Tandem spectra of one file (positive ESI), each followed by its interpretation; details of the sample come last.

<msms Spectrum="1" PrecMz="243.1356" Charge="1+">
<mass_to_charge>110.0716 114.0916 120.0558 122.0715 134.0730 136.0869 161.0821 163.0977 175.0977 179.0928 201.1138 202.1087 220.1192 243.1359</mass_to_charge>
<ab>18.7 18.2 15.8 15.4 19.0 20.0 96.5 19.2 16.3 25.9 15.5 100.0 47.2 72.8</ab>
<label>"C5H8N3+" "" "C6H6N3+" "C6H8N3+" "" "C7H10N3+" "C8H9N4+ (C4H6N2 lost)" "C8H11N4+ (C4H4N2 lost)" "C9H11N4+ (C3H4N2 lost)" "" "C11H13N4+ (CH2N2 lost)" "C10H12N5+ (C2H3N lost)" "" "C12H15N6+ (precursor)"</label>
</msms>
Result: Composition C12H15N6+; not identified further. This ion alone may not settle the call. Eluted at 9.8 min.

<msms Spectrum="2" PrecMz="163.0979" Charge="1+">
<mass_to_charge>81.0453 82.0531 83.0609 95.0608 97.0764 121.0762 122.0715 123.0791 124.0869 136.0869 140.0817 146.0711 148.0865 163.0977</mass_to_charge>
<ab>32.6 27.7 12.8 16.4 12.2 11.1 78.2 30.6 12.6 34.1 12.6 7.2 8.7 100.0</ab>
<label>"C4H5N2+ (C4H6N2 lost)" "" "C4H7N2+ (C4H4N2 lost)" "C5H7N2+ (C3H4N2 lost)" "C5H9N2+ (C3H2N2 lost)" "C7H9N2+ (CH2N2 lost)" "C6H8N3+ (C2H3N lost)" "C6H9N3+•" "C6H10N3+ (C2HN lost)" "C7H10N3+ (HCN lost)" "" "C8H8N3+ (NH3 lost)" "" "C8H11N4+ (precursor)"</label>
</msms>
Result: Composition C8H11N4+; not identified further. Eluted at 9.8 min.

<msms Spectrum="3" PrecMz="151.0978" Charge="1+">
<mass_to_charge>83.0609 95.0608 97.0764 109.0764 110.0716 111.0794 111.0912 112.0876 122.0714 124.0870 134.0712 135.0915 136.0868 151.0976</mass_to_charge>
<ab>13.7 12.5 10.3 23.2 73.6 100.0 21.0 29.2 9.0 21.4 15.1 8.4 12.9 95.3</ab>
<label>"C4H7N2+ (C3H4N2 lost)" "C5H7N2+ (C2H4N2 lost)" "C5H9N2+ (C2H2N2 lost)" "C6H9N2+ (CH2N2 lost)" "C5H8N3+ (C2H3N lost)" "" "C6H11N2+ (CN2 lost)" "C5H10N3+ (C2HN lost)" "C6H8N3+ (CH3N lost)" "C6H10N3+ (HCN lost)" "C7H8N3+ (NH3 lost)" "" "" "C7H11N4+ (precursor)"</label>
</msms>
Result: Composition C7H11N4+; not identified further. Eluted at 9.9 min.

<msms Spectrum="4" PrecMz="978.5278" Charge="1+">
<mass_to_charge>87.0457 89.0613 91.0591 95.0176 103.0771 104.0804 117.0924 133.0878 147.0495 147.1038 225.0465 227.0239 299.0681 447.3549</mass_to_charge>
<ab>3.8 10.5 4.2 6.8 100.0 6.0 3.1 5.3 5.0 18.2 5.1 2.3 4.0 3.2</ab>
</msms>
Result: No confident match or formula. Eluted at 9.9 min.

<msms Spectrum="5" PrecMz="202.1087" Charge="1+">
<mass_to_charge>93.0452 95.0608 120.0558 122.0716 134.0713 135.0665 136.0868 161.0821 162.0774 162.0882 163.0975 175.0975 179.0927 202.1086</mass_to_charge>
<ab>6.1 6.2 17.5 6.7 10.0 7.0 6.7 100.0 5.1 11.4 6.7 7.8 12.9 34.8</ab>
<label>"C5H5N2+" "C5H7N2+" "C6H6N3+ (C4H6N2 lost)" "C6H8N3+ (C4H4N2 lost)" "C7H8N3+ (C3H4N2 lost)" "C6H7N4+ (C4H5N lost)" "C7H10N3+ (C3H2N2 lost)" "C8H9N4+ (C2H3N lost)" "C7H8N5+ (C3H4 lost)" "" "C8H11N4+ (C2HN lost)" "C9H11N4+ (HCN lost)" "" "C10H12N5+ (precursor)"</label>
</msms>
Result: Composition C10H12N5+; not identified further. Eluted at 9.9 min.

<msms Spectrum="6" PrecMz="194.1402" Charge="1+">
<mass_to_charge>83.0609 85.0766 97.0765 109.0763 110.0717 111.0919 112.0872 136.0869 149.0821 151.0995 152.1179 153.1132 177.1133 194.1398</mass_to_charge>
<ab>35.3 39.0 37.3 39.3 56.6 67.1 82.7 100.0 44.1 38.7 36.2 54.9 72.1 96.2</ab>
<label>"C4H7N2+" "C4H9N2+" "C5H9N2+ (C4H7N3 lost)" "C6H9N2+ (C3H7N3 lost)" "C5H8N3+ (C4H8N2 lost)" "C6H11N2+ (C3H5N3 lost)" "C5H10N3+ (C4H6N2 lost)" "C7H10N3+ (C2H6N2 lost)" "C7H9N4+ (C2H7N lost)" "C7H11N4+ (C2H5N lost)" "C8H14N3+ (CH2N2 lost)" "C7H13N4+ (C2H3N lost)" "" "C9H16N5+ (precursor)"</label>
</msms>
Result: Composition C9H16N5+; not identified further. Eluted at 9.9 min.

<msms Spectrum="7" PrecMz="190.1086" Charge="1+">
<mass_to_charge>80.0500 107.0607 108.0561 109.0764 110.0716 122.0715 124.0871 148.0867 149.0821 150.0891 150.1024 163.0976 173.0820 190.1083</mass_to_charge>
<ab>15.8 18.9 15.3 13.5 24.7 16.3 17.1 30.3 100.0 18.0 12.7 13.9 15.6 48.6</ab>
<label>"C5H6N+" "C6H7N2+ (C3H5N3 lost)" "C5H6N3+ (C4H6N2 lost)" "C6H9N2+ (C3H3N3 lost)" "C5H8N3+ (C4H4N2 lost)" "C6H8N3+ (C3H4N2 lost)" "C6H10N3+ (C3H2N2 lost)" "C8H10N3+ (CH2N2 lost)" "C7H9N4+ (C2H3N lost)" "" "C8H12N3+ (CN2 lost)" "C8H11N4+ (HCN lost)" "C9H9N4+ (NH3 lost)" "C9H12N5+ (precursor)"</label>
</msms>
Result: Composition C9H12N5+; not identified further. Eluted at 9.9 min.

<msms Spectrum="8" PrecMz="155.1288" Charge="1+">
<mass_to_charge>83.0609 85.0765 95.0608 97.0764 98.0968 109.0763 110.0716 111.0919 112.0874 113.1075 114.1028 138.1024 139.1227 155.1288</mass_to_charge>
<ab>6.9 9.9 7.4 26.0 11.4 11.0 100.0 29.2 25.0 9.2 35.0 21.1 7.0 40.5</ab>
<label>"C4H7N2+ (C3H8N2 lost)" "C4H9N2+ (C3H6N2 lost)" "C5H7N2+ (C2H8N2 lost)" "C5H9N2+ (C2H6N2 lost)" "C6H12N+ (CH3N3 lost)" "C6H9N2+ (CH6N2 lost)" "C5H8N3+ (C2H7N lost)" "C6H11N2+ (CH4N2 lost)" "C5H10N3+ (C2H5N lost)" "C6H13N2+ (CH2N2 lost)" "C5H12N3+ (C2H3N lost)" "C7H12N3+ (NH3 lost)" "" "C7H15N4+ (precursor)"</label>
</msms>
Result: Composition C7H15N4+; not identified further. Eluted at 9.9 min.

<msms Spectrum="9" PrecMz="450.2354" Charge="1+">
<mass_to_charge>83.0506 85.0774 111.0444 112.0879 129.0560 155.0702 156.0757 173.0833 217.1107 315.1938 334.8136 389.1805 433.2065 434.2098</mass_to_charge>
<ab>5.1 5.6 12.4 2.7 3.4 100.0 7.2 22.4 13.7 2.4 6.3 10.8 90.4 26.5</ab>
<label>"C5H7O+" "" "C6H7O2+" "" "" "C8H11O3+" "" "C11H11NO+•" "C13H15NO2+•" "" "" "C18H29O9+ (C2H7NO lost)" "C20H33O10+ (NH3 lost)" ""</label>
</msms>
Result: Composition C20H36NO10+; not identified further. Eluted at 9.9 min.

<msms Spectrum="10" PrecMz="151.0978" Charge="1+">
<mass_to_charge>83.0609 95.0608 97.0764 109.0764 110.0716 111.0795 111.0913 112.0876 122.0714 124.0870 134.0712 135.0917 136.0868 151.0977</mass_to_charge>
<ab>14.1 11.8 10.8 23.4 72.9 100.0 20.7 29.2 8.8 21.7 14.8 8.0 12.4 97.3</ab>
<label>"C4H7N2+ (C3H4N2 lost)" "C5H7N2+ (C2H4N2 lost)" "C5H9N2+ (C2H2N2 lost)" "C6H9N2+ (CH2N2 lost)" "C5H8N3+ (C2H3N lost)" "" "C6H11N2+ (CN2 lost)" "C5H10N3+ (C2HN lost)" "C6H8N3+ (CH3N lost)" "C6H10N3+ (HCN lost)" "C7H8N3+ (NH3 lost)" "" "" "C7H11N4+ (precursor)"</label>
</msms>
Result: Composition C7H11N4+; not identified further. May be an in-source fragment. Eluted at 10.0 min.

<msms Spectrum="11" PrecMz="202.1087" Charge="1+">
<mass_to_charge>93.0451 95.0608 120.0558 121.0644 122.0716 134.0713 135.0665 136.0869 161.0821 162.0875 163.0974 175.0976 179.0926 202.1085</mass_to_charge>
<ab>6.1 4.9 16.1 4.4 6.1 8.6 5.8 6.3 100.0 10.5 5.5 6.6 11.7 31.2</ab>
<label>"C5H5N2+" "C5H7N2+" "C6H6N3+ (C4H6N2 lost)" "" "C6H8N3+ (C4H4N2 lost)" "C7H8N3+ (C3H4N2 lost)" "C6H7N4+ (C4H5N lost)" "C7H10N3+ (C3H2N2 lost)" "C8H9N4+ (C2H3N lost)" "" "C8H11N4+ (C2HN lost)" "C9H11N4+ (HCN lost)" "" "C10H12N5+ (precursor)"</label>
</msms>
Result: Composition C10H12N5+; not identified further. Eluted at 10.0 min.

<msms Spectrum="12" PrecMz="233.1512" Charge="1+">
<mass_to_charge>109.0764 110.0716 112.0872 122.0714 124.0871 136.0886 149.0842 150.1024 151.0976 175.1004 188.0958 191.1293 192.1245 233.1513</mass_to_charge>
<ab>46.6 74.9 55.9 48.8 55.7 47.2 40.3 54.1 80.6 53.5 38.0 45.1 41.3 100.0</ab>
<label>"C6H9N2+" "C5H8N3+" "C5H10N3+" "C6H8N3+" "C6H10N3+" "" "" "C8H12N3+ (C3H5N3 lost)" "C7H11N4+ (C4H6N2 lost)" "" "" "C10H15N4+ (CH2N2 lost)" "C9H14N5+ (C2H3N lost)" "C11H17N6+ (precursor)"</label>
</msms>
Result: Composition C11H17N6+; not identified further. This ion alone may not settle the call. Eluted at 10.0 min.

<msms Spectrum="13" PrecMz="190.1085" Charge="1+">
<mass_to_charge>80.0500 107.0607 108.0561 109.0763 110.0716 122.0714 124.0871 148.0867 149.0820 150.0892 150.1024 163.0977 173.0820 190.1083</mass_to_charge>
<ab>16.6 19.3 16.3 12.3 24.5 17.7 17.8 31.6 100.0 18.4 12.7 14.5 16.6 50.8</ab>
<label>"C5H6N+" "C6H7N2+ (C3H5N3 lost)" "C5H6N3+ (C4H6N2 lost)" "C6H9N2+ (C3H3N3 lost)" "C5H8N3+ (C4H4N2 lost)" "C6H8N3+ (C3H4N2 lost)" "C6H10N3+ (C3H2N2 lost)" "C8H10N3+ (CH2N2 lost)" "C7H9N4+ (C2H3N lost)" "" "C8H12N3+ (CN2 lost)" "C8H11N4+ (HCN lost)" "C9H9N4+ (NH3 lost)" "C9H12N5+ (precursor)"</label>
</msms>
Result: Composition C9H12N5+; not identified further. Eluted at 10.0 min.

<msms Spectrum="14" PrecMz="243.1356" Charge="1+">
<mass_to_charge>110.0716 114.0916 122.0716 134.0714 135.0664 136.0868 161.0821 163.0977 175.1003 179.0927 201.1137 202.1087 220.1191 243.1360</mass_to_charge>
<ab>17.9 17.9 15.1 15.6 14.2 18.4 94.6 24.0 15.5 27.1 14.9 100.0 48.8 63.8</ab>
<label>"C5H8N3+" "" "C6H8N3+" "C7H8N3+" "C6H7N4+" "C7H10N3+" "C8H9N4+ (C4H6N2 lost)" "C8H11N4+ (C4H4N2 lost)" "" "" "C11H13N4+ (CH2N2 lost)" "C10H12N5+ (C2H3N lost)" "" "C12H15N6+ (precursor)"</label>
</msms>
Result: Composition C12H15N6+; not identified further. This ion alone may not settle the call. Eluted at 10.0 min.

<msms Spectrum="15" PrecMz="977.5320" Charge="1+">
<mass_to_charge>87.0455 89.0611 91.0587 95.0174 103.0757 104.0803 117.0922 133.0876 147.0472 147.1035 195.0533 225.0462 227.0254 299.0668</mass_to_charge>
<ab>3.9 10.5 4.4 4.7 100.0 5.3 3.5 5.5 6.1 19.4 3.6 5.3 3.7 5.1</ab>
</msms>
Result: Unassigned. Eluted at 10.0 min.

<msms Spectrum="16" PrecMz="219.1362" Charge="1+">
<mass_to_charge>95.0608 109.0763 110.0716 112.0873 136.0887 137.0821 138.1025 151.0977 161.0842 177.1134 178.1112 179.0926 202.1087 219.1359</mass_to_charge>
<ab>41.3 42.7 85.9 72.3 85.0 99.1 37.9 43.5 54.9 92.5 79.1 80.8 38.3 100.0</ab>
<label>"C5H7N2+" "C6H9N2+" "C5H8N3+" "C5H10N3+" "" "C6H9N4+ (C4H6N2 lost)" "C7H12N3+ (C3H3N3 lost)" "C7H11N4+ (C3H4N2 lost)" "" "" "" "" "C10H12N5+ (NH3 lost)" "C10H15N6+ (precursor)"</label>
</msms>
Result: Composition C10H15N6+; not identified further. Eluted at 10.0 min.

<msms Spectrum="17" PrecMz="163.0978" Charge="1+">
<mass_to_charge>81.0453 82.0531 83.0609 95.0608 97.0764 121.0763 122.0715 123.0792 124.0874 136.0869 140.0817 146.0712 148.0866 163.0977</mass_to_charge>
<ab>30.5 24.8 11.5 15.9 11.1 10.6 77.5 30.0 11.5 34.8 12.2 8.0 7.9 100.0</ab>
<label>"C4H5N2+ (C4H6N2 lost)" "" "C4H7N2+ (C4H4N2 lost)" "C5H7N2+ (C3H4N2 lost)" "C5H9N2+ (C3H2N2 lost)" "C7H9N2+ (CH2N2 lost)" "C6H8N3+ (C2H3N lost)" "C6H9N3+•" "C6H10N3+ (C2HN lost)" "C7H10N3+ (HCN lost)" "" "C8H8N3+ (NH3 lost)" "" "C8H11N4+ (precursor)"</label>
</msms>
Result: Composition C8H11N4+; not identified further. Eluted at 10.1 min.

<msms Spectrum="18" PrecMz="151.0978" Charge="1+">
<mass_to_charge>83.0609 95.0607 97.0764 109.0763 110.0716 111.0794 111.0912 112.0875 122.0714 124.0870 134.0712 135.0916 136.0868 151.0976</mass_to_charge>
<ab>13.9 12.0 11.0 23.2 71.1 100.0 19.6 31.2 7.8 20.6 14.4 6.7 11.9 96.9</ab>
<label>"C4H7N2+ (C3H4N2 lost)" "C5H7N2+ (C2H4N2 lost)" "C5H9N2+ (C2H2N2 lost)" "C6H9N2+ (CH2N2 lost)" "C5H8N3+ (C2H3N lost)" "" "C6H11N2+ (CN2 lost)" "C5H10N3+ (C2HN lost)" "C6H8N3+ (CH3N lost)" "C6H10N3+ (HCN lost)" "C7H8N3+ (NH3 lost)" "" "" "C7H11N4+ (precursor)"</label>
</msms>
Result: Composition C7H11N4+; not identified further. Eluted at 10.1 min.

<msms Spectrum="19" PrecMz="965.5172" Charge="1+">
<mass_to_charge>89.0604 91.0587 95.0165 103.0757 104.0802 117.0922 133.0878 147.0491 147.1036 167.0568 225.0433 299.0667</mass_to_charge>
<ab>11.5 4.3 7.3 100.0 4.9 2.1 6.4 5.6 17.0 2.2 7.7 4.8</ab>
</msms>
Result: Unknown. Eluted at 10.1 min.

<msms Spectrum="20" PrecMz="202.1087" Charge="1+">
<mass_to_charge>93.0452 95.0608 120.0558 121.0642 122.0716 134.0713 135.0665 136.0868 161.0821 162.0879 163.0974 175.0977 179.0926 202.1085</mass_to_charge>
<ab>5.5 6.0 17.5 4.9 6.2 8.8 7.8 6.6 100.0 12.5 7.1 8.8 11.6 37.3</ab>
<label>"C5H5N2+" "C5H7N2+" "C6H6N3+ (C4H6N2 lost)" "" "C6H8N3+ (C4H4N2 lost)" "C7H8N3+ (C3H4N2 lost)" "C6H7N4+ (C4H5N lost)" "C7H10N3+ (C3H2N2 lost)" "C8H9N4+ (C2H3N lost)" "" "C8H11N4+ (C2HN lost)" "C9H11N4+ (HCN lost)" "" "C10H12N5+ (precursor)"</label>
</msms>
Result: Composition C10H12N5+; not identified further. Eluted at 10.1 min.

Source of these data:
Source: Homo sapiens
MS platform: Q Exactive
Study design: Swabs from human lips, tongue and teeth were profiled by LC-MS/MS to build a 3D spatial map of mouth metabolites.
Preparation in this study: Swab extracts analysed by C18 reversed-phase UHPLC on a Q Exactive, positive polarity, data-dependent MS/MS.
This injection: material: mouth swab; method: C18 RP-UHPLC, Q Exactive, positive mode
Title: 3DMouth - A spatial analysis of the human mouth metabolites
Tags: Human, Swab, Mouth, Teeth
Accession: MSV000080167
